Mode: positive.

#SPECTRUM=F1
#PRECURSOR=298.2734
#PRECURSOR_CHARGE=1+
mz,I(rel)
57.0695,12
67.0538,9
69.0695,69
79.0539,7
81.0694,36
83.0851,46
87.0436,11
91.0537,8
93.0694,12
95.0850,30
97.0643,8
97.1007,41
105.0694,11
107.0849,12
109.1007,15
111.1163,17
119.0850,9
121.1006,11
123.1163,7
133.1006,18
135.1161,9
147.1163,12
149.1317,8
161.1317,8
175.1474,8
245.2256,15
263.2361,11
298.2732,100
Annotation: The ion is C18H36NO2+. Observed at 162 s. Collision energy 35.
Peak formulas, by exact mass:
m/z 298.2732 precursor
m/z 263.2361 C18H31O+ loss of H2O + NH3
m/z 245.2256 C18H29+ loss of 2 H2O + NH3
m/z 161.1317 C12H17+
m/z 149.1317 C11H17+
m/z 147.1163 C11H15+
m/z 135.1161 C10H15+
m/z 133.1006 C10H13+
m/z 123.1163 C9H15+
m/z 121.1006 C9H13+
m/z 119.0850 C9H11+
m/z 111.1163 C8H15+
m/z 109.1007 C8H13+
m/z 107.0849 C8H11+
m/z 105.0694 C8H9+
m/z 97.1007 C7H13+
m/z 97.0643 C6H9O+
m/z 95.0850 C7H11+
m/z 93.0694 C7H9+
m/z 91.0537 C7H7+
m/z 87.0436 C4H7O2+
m/z 83.0851 C6H11+
m/z 81.0694 C6H9+
m/z 79.0539 C6H7+
m/z 69.0695 C5H9+
m/z 67.0538 C5H7+
m/z 57.0695 C4H9+

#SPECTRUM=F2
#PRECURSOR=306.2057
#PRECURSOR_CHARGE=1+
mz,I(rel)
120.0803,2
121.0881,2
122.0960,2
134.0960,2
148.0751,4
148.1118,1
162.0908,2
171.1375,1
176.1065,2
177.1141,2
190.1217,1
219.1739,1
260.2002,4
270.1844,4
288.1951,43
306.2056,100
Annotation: The ion is C18H28NO3+. Observed at 163 s. Collision energy 35.
Peak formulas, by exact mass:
m/z 306.2056 precursor
m/z 288.1951 C18H26NO2+ loss of H2O
m/z 270.1844 C18H24NO+ loss of 2 H2O
m/z 260.2002 C17H26NO+ loss of CH2O2
m/z 176.1065 C11H14NO+
m/z 162.0908 C10H12NO+
m/z 148.0751 C9H10NO+

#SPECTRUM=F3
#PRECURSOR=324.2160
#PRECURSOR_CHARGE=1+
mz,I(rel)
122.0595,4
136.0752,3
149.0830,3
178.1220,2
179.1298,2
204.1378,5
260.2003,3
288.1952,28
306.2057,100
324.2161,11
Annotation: C18H30NO4+; most likely C18H29NO4 as [M+H]+. No structure assigned. Observed at 160 s. Collision energy 35.
Peak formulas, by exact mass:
m/z 324.2161 precursor
m/z 306.2057 C18H28NO3+ loss of H2O
m/z 288.1952 C18H26NO2+ loss of 2 H2O
m/z 204.1378 C13H18NO+
m/z 122.0595 C7H8NO+

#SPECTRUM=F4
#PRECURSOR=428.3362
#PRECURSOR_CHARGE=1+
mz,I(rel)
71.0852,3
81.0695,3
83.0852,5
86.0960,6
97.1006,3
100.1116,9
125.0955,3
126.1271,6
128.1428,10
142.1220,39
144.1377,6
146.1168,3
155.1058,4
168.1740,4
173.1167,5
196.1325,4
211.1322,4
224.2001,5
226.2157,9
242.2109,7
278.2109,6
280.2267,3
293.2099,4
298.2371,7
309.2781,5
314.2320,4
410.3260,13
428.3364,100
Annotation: Best ion formula, uncertain: C24H46NO5+. Observed at 160 s. Collision energy 35.
Peak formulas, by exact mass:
m/z 428.3364 precursor
m/z 410.3260 C24H44NO4+ loss of H2O
m/z 314.2320 C17H32NO4+
m/z 309.2781 C20H37O2+
m/z 298.2371 C17H32NO3+
m/z 280.2267 C17H30NO2+
m/z 242.2109 C14H28NO2+
m/z 226.2157 C14H28NO+
m/z 224.2001 C14H26NO+
m/z 211.1322 C12H19O3+
m/z 196.1325 C11H18NO2+
m/z 173.1167 C9H17O3+
m/z 168.1740 C11H22N+
m/z 155.1058 C9H15O2+
m/z 146.1168 C7H16NO2+
m/z 144.1377 C8H18NO+
m/z 142.1220 C8H16NO+
m/z 128.1428 C8H18N+
m/z 126.1271 C8H16N+
m/z 125.0955 C8H13O+
m/z 100.1116 C6H14N+
m/z 97.1006 C7H13+
m/z 86.0960 C5H12N+
m/z 83.0852 C6H11+
m/z 81.0695 C6H9+
m/z 71.0852 C5H11+

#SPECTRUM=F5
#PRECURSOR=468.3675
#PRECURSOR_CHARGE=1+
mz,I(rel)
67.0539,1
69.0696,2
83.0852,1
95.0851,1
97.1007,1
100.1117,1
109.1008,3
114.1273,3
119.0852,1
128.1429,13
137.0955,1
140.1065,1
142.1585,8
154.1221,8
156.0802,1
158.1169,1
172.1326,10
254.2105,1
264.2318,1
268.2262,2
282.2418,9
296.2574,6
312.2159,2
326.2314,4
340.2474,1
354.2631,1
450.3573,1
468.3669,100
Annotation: Best ion formula, uncertain: C27H50NO5+. Observed at 159 s. Collision energy 35.
Peak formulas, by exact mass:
m/z 468.3669 precursor
m/z 450.3573 C27H48NO4+ loss of H2O
m/z 354.2631 C20H36NO4+
m/z 340.2474 C19H34NO4+
m/z 326.2314 C18H32NO4+
m/z 312.2159 C17H30NO4+
m/z 296.2574 C18H34NO2+
m/z 282.2418 C17H32NO2+
m/z 268.2262 C16H30NO2+
m/z 264.2318 C17H30NO+
m/z 254.2105 C15H28NO2+
m/z 172.1326 C9H18NO2+
m/z 158.1169 C8H16NO2+
m/z 156.0802 C11H10N+
m/z 154.1221 C9H16NO+
m/z 142.1585 C9H20N+
m/z 140.1065 C8H14NO+
m/z 137.0955 C9H13O+
m/z 128.1429 C8H18N+
m/z 119.0852 C9H11+
m/z 114.1273 C7H16N+
m/z 109.1008 C8H13+
m/z 100.1117 C6H14N+
m/z 97.1007 C7H13+
m/z 95.0851 C7H11+
m/z 83.0852 C6H11+
m/z 69.0696 C5H9+
m/z 67.0539 C5H7+

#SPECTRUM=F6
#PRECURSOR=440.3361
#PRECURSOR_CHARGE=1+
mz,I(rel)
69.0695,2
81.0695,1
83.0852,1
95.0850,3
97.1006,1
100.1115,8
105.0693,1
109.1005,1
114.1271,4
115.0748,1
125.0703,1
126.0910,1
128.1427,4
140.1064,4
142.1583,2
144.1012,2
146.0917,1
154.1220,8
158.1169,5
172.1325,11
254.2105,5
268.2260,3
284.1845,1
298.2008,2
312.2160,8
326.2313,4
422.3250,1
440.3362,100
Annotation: The ion is C25H46NO5+. Observed at 163 s. Collision energy 35.
Peak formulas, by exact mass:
m/z 440.3362 precursor
m/z 422.3250 C25H44NO4+ loss of H2O
m/z 326.2313 C18H32NO4+
m/z 312.2160 C17H30NO4+
m/z 298.2008 C16H28NO4+
m/z 284.1845 C15H26NO4+
m/z 268.2260 C16H30NO2+
m/z 254.2105 C15H28NO2+
m/z 172.1325 C9H18NO2+
m/z 158.1169 C8H16NO2+
m/z 154.1220 C9H16NO+
m/z 144.1012 C7H14NO2+
m/z 142.1583 C9H20N+
m/z 140.1064 C8H14NO+
m/z 128.1427 C8H18N+
m/z 126.0910 C7H12NO+
m/z 115.0748 C6H11O2+
m/z 114.1271 C7H16N+
m/z 109.1005 C8H13+
m/z 105.0693 C8H9+
m/z 100.1115 C6H14N+
m/z 97.1006 C7H13+
m/z 95.0850 C7H11+
m/z 83.0852 C6H11+
m/z 81.0695 C6H9+
m/z 69.0695 C5H9+

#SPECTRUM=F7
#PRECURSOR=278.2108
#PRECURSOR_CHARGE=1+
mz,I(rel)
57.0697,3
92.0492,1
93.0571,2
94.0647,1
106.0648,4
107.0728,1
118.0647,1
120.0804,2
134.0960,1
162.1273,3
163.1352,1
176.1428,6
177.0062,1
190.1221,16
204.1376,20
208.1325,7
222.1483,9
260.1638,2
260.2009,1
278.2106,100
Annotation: The ion is C17H28NO2+. Observed at 161 s. Collision energy 35.
Peak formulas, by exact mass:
m/z 278.2106 precursor
m/z 222.1483 C13H20NO2+ loss of C4H8
m/z 208.1325 C12H18NO2+ loss of C5H10
m/z 204.1376 C13H18NO+ loss of C4H10O
m/z 190.1221 C12H16NO+ loss of C5H12O
m/z 176.1428 C12H18N+
m/z 162.1273 C11H16N+
m/z 134.0960 C9H12N+
m/z 120.0804 C8H10N+
m/z 106.0648 C7H8N+
m/z 94.0647 C6H8N+
m/z 92.0492 C6H6N+
m/z 57.0697 C4H9+

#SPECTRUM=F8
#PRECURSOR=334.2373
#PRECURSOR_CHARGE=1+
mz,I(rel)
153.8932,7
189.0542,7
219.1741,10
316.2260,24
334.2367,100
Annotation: The ion is C20H32NO3+. Observed at 160 s. Collision energy 35.
Peak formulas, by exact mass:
m/z 334.2367 precursor
m/z 316.2260 C20H30NO2+ loss of H2O
m/z 219.1741 C15H23O+

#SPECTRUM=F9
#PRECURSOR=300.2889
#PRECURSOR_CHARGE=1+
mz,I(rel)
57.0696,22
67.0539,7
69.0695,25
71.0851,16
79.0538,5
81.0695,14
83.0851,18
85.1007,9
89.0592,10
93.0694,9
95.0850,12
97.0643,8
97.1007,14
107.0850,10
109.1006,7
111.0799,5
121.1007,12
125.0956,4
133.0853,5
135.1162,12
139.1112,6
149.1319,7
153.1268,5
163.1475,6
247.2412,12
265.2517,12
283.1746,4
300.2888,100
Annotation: The ion is C18H38NO2+. Observed at 160 s. Collision energy 35.
Peak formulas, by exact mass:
m/z 300.2888 precursor
m/z 265.2517 C18H33O+ loss of H2O + NH3
m/z 247.2412 C18H31+ loss of 2 H2O + NH3
m/z 163.1475 C12H19+
m/z 153.1268 C10H17O+
m/z 149.1319 C11H17+
m/z 139.1112 C9H15O+
m/z 135.1162 C10H15+
m/z 125.0956 C8H13O+
m/z 121.1007 C9H13+
m/z 111.0799 C7H11O+
m/z 109.1006 C8H13+
m/z 107.0850 C8H11+
m/z 97.1007 C7H13+
m/z 97.0643 C6H9O+
m/z 95.0850 C7H11+
m/z 93.0694 C7H9+
m/z 85.1007 C6H13+
m/z 83.0851 C6H11+
m/z 81.0695 C6H9+
m/z 79.0538 C6H7+
m/z 71.0851 C5H11+
m/z 69.0695 C5H9+
m/z 67.0539 C5H7+
m/z 57.0696 C4H9+

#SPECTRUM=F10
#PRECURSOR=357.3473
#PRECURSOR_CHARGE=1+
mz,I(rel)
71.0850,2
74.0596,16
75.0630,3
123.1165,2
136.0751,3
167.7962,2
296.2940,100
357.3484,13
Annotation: C21H45N2O2+; most likely C21H44N2O2 as [M+H]+. No structure assigned. Observed at 159 s. Collision energy 35.
Structure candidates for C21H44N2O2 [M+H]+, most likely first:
3-(hexadecanoylamino)-N,N-dimethylpropan-1-amine oxide, CCCCCCCCCCCCCCCC(=O)NCCC[N+](C)(C)[O-], p=25%
N-[3-(2-hydroxyethylamino)propyl]hexadecanamide, CCCCCCCCCCCCCCCC(=O)NCCCNCCO, p=6%
something else, p=69%
Peak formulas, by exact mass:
m/z 357.3484 precursor
m/z 296.2940 C19H38NO+ loss of C2H7NO
m/z 74.0596 C3H8NO+

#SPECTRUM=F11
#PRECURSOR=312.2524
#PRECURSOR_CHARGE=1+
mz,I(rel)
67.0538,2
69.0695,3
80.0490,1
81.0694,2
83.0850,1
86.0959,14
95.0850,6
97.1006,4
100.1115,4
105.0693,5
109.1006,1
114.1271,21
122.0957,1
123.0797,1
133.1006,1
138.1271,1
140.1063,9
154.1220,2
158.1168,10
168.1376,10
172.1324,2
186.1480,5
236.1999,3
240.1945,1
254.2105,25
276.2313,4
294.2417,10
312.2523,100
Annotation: The ion is C18H34NO3+. Observed at 162 s. Collision energy 35.
Peak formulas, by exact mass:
m/z 312.2523 precursor
m/z 294.2417 C18H32NO2+ loss of H2O
m/z 276.2313 C18H30NO+ loss of 2 H2O
m/z 254.2105 C15H28NO2+ loss of C3H6O
m/z 236.1999 C15H26NO+ loss of C3H8O2
m/z 186.1480 C10H20NO2+
m/z 172.1324 C9H18NO2+
m/z 168.1376 C10H18NO+
m/z 158.1168 C8H16NO2+
m/z 154.1220 C9H16NO+
m/z 140.1063 C8H14NO+
m/z 114.1271 C7H16N+
m/z 109.1006 C8H13+
m/z 105.0693 C8H9+
m/z 100.1115 C6H14N+
m/z 97.1006 C7H13+
m/z 95.0850 C7H11+
m/z 86.0959 C5H12N+
m/z 81.0694 C6H9+
m/z 69.0695 C5H9+
m/z 67.0538 C5H7+

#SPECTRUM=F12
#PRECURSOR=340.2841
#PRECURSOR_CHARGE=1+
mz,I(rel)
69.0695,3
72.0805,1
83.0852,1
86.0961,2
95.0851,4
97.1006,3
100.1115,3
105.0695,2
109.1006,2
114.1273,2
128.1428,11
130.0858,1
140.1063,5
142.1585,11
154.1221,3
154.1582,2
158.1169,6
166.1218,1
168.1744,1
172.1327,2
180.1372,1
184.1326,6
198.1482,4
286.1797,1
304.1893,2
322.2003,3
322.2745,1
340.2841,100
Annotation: Best ion formula, uncertain: C20H38NO3+. Observed at 160 s. Collision energy 35.
Peak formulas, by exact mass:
m/z 340.2841 precursor
m/z 198.1482 C11H20NO2+
m/z 184.1326 C10H18NO2+
m/z 180.1372 C11H18NO+
m/z 172.1327 C9H18NO2+
m/z 168.1744 C11H22N+
m/z 166.1218 C10H16NO+
m/z 158.1169 C8H16NO2+
m/z 154.1582 C10H20N+
m/z 154.1221 C9H16NO+
m/z 142.1585 C9H20N+
m/z 140.1063 C8H14NO+
m/z 130.0858 C6H12NO2+
m/z 128.1428 C8H18N+
m/z 114.1273 C7H16N+
m/z 109.1006 C8H13+
m/z 105.0695 C8H9+
m/z 100.1115 C6H14N+
m/z 97.1006 C7H13+
m/z 95.0851 C7H11+
m/z 86.0961 C5H12N+
m/z 83.0852 C6H11+
m/z 72.0805 C4H10N+
m/z 69.0695 C5H9+

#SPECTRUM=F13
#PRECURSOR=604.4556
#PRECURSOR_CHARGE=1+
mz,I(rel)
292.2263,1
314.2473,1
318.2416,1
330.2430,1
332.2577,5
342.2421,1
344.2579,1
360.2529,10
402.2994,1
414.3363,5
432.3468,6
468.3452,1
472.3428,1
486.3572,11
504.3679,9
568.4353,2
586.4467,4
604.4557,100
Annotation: Best ion formula, uncertain: C36H62NO6+. Another ion of the same compound would help confirm this. Observed at 158 s. Collision energy 35.
Peak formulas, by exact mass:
m/z 604.4557 precursor
m/z 568.4353 C36H58NO4+ loss of 2 H2O
m/z 504.3679 C30H50NO5+
m/z 486.3572 C30H48NO4+
m/z 432.3468 C27H46NO3+
m/z 414.3363 C27H44NO2+
m/z 402.2994 C25H40NO3+
m/z 360.2529 C22H34NO3+
m/z 344.2579 C22H34NO2+
m/z 342.2421 C22H32NO2+
m/z 332.2577 C21H34NO2+
m/z 318.2416 C20H32NO2+
m/z 314.2473 C21H32NO+
m/z 292.2263 C18H30NO2+

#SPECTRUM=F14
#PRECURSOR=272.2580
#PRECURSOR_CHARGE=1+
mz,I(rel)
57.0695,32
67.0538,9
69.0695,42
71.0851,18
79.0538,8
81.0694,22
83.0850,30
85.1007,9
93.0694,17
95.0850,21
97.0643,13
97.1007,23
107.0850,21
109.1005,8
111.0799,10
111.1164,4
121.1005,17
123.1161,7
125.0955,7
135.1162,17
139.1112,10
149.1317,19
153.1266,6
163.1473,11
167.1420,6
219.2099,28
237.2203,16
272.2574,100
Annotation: The ion is C16H34NO2+. Class: Fatty Acyls. Observed at 164 s. Collision energy 35.
Peak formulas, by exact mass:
m/z 272.2574 precursor
m/z 237.2203 C16H29O+ loss of H2O + NH3
m/z 219.2099 C16H27+ loss of 2 H2O + NH3
m/z 149.1317 C11H17+
m/z 139.1112 C9H15O+
m/z 135.1162 C10H15+
m/z 125.0955 C8H13O+
m/z 123.1161 C9H15+
m/z 121.1005 C9H13+
m/z 111.1164 C8H15+
m/z 111.0799 C7H11O+
m/z 109.1005 C8H13+
m/z 107.0850 C8H11+
m/z 97.1007 C7H13+
m/z 97.0643 C6H9O+
m/z 95.0850 C7H11+
m/z 93.0694 C7H9+
m/z 85.1007 C6H13+
m/z 83.0850 C6H11+
m/z 81.0694 C6H9+
m/z 79.0538 C6H7+
m/z 71.0851 C5H11+
m/z 69.0695 C5H9+
m/z 67.0538 C5H7+
m/z 57.0695 C4H9+

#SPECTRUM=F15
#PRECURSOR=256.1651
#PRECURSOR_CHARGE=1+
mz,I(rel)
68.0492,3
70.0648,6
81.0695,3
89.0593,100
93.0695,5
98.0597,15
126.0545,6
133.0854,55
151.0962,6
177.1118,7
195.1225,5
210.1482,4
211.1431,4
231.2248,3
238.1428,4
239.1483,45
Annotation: The ion is C12H22N3O3+. Another ion of the same compound would help confirm this. Observed at 159 s. Collision energy 35.
Peak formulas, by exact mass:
m/z 211.1431 C11H19N2O2+ loss of CH3NO
m/z 126.0545 C6H8NO2+
m/z 98.0597 C5H8NO+
m/z 93.0695 C7H9+
m/z 70.0648 C4H8N+

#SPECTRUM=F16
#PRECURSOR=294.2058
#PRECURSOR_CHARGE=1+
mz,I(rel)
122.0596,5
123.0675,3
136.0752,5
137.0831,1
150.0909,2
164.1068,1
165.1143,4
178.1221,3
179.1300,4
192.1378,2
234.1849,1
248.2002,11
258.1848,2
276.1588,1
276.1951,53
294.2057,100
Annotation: C17H28NO3+; most likely C17H27NO3 as [M+H]+. No structure assigned. Observed at 161 s. Collision energy 35.
Peak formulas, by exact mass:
m/z 294.2057 precursor
m/z 276.1951 C17H26NO2+ loss of H2O
m/z 258.1848 C17H24NO+ loss of 2 H2O
m/z 248.2002 C16H26NO+ loss of CH2O2
m/z 192.1378 C12H18NO+
m/z 178.1221 C11H16NO+
m/z 136.0752 C8H10NO+
m/z 122.0596 C7H8NO+

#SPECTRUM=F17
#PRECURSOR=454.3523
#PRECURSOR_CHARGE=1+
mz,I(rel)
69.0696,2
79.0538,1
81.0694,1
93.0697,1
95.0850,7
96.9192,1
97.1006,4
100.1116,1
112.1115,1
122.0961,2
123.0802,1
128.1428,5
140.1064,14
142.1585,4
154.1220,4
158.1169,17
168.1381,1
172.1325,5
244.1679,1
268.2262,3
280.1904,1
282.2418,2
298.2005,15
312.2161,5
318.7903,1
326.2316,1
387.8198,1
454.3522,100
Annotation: The ion is best explained as C26H48NO5+. Observed at 163 s. Collision energy 35.
Peak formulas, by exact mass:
m/z 454.3522 precursor
m/z 326.2316 C18H32NO4+
m/z 312.2161 C17H30NO4+
m/z 298.2005 C16H28NO4+
m/z 282.2418 C17H32NO2+
m/z 280.1904 C16H26NO3+
m/z 268.2262 C16H30NO2+
m/z 244.1679 C16H22NO+
m/z 172.1325 C9H18NO2+
m/z 168.1381 C10H18NO+
m/z 158.1169 C8H16NO2+
m/z 154.1220 C9H16NO+
m/z 123.0802 C8H11O+
m/z 97.1006 C7H13+
m/z 95.0850 C7H11+
m/z 93.0697 C7H9+
m/z 81.0694 C6H9+
m/z 79.0538 C6H7+
m/z 69.0696 C5H9+

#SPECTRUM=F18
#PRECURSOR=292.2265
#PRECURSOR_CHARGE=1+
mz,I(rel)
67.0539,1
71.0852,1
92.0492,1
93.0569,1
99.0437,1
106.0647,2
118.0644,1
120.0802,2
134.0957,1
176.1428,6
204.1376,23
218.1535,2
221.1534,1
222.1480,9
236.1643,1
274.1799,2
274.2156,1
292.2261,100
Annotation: The ion is C18H30NO2+. Observed at 158 s. Collision energy 35.
Peak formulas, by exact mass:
m/z 292.2261 precursor
m/z 236.1643 C14H22NO2+ loss of C4H8
m/z 222.1480 C13H20NO2+ loss of C5H10
m/z 218.1535 C14H20NO+ loss of C4H10O
m/z 204.1376 C13H18NO+ loss of C5H12O
m/z 176.1428 C12H18N+
m/z 120.0802 C8H10N+
m/z 106.0647 C7H8N+
m/z 71.0852 C5H11+

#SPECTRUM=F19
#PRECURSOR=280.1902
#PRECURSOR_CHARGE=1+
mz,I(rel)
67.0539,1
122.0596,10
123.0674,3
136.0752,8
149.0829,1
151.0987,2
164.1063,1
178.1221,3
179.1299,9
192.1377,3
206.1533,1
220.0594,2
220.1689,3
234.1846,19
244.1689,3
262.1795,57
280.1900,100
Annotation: C16H26NO3+; most likely C16H25NO3 as [M+H]+. No structure assigned. Observed at 164 s. Collision energy 35.
Peak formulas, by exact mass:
m/z 280.1900 precursor
m/z 262.1795 C16H24NO2+ loss of H2O
m/z 244.1689 C16H22NO+ loss of 2 H2O
m/z 234.1846 C15H24NO+ loss of CH2O2
m/z 220.1689 C14H22NO+ loss of C2H4O2
m/z 192.1377 C12H18NO+ loss of C4H8O2
m/z 179.1299 C11H17NO+•
m/z 178.1221 C11H16NO+
m/z 136.0752 C8H10NO+
m/z 122.0596 C7H8NO+

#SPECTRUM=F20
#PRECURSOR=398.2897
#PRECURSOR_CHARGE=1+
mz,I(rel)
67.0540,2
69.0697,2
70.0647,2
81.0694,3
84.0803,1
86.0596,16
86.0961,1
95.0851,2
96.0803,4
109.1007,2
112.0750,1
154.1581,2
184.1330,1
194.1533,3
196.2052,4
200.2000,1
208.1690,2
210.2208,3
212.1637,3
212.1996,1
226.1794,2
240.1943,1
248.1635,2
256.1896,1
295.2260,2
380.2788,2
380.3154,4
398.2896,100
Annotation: Best ion formula, uncertain: C22H40NO5+. Observed at 160 s. Collision energy 35.
Peak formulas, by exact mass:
m/z 398.2896 precursor
m/z 380.2788 C22H38NO4+ loss of H2O
m/z 295.2260 C18H31O3+
m/z 256.1896 C14H26NO3+
m/z 240.1943 C14H26NO2+
m/z 226.1794 C13H24NO2+
m/z 212.1996 C13H26NO+
m/z 212.1637 C12H22NO2+
m/z 210.2208 C14H28N+
m/z 208.1690 C13H22NO+
m/z 200.2000 C12H26NO+
m/z 196.2052 C13H26N+
m/z 194.1533 C12H20NO+
m/z 184.1330 C10H18NO2+
m/z 154.1581 C10H20N+
m/z 112.0750 C6H10NO+
m/z 109.1007 C8H13+
m/z 96.0803 C6H10N+
m/z 95.0851 C7H11+
m/z 86.0961 C5H12N+
m/z 86.0596 C4H8NO+
m/z 84.0803 C5H10N+
m/z 81.0694 C6H9+
m/z 70.0647 C4H8N+
m/z 69.0697 C5H9+
m/z 67.0540 C5H7+

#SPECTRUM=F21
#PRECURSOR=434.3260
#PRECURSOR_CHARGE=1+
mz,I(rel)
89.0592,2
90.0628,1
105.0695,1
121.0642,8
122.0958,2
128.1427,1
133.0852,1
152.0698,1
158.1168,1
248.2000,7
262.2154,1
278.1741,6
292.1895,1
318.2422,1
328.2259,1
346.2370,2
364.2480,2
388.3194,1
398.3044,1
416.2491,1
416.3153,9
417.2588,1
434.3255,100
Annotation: The ion is C26H44NO4+. Observed at 159 s. Collision energy 35.
Peak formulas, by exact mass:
m/z 434.3255 precursor
m/z 416.3153 C26H42NO3+ loss of H2O
m/z 398.3044 C26H40NO2+ loss of 2 H2O
m/z 388.3194 C25H42NO2+ loss of CH2O2
m/z 364.2480 C21H34NO4+ loss of C5H10
m/z 346.2370 C21H32NO3+ loss of C5H12O
m/z 318.2422 C20H32NO2+
m/z 292.1895 C17H26NO3+
m/z 278.1741 C16H24NO3+
m/z 262.2154 C17H28NO+
m/z 248.2000 C16H26NO+
m/z 158.1168 C8H16NO2+
m/z 152.0698 C8H10NO2+
m/z 128.1427 C8H18N+
m/z 122.0958 C8H12N+
m/z 121.0642 C8H9O+
m/z 105.0695 C8H9+

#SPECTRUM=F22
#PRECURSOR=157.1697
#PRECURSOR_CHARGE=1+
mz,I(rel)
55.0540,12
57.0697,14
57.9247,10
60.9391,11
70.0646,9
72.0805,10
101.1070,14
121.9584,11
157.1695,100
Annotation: The ion is C9H21N2+. Observed at 160 s. Collision energy 35.
Structure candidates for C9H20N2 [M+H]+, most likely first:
5,5,7,7-tetramethyl-1,4-diazepane, CC1(C)CC(C)(C)NCCN1, p=12%
something else, p=88%
Peak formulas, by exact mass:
m/z 157.1695 precursor
m/z 101.1070 C5H13N2+ loss of C4H8
m/z 72.0805 C4H10N+ loss of C5H11N
m/z 70.0646 C4H8N+ loss of C5H13N
m/z 57.0697 C4H9+
m/z 55.0540 C4H7+

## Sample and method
Organism: Homo sapiens
Acquired on: Obitrap ID-X Tribrid
Study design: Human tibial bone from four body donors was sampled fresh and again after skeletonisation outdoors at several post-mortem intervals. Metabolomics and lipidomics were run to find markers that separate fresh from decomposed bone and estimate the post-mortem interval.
Sample: material: tibial bone; clinical group: deceased body donor; decomposition stage: Skeletonised; method: HILIC, positive ESI, metabolomics; time: 872 days post-mortem
Title: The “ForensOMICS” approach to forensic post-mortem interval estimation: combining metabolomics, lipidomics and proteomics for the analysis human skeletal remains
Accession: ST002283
